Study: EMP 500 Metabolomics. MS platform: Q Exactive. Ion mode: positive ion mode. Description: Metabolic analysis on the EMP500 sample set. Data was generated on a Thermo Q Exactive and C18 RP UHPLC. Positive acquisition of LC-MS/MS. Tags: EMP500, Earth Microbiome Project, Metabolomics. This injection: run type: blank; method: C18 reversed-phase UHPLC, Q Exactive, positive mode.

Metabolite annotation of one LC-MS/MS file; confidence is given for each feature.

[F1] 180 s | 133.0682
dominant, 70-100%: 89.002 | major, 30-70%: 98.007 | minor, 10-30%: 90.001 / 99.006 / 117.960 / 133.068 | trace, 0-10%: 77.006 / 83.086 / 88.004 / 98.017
No annotation.

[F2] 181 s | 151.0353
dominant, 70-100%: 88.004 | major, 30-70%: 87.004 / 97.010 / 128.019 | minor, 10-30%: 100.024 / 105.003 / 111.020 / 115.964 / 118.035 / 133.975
Unassigned.

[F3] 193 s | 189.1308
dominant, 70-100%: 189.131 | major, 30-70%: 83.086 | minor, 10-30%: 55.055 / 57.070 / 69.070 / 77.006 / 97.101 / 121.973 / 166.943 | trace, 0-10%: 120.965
Ion formula C10H21OS+; adduct and structure open. Confidence 0.91.
Annotated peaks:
  189.131 = C10H21OS+ (precursor)
  97.101 = C7H13+
  83.086 = C6H11+
  77.006 = C2H5OS+
  69.070 = C5H9+
  57.070 = C4H9+
  55.055 = C4H7+
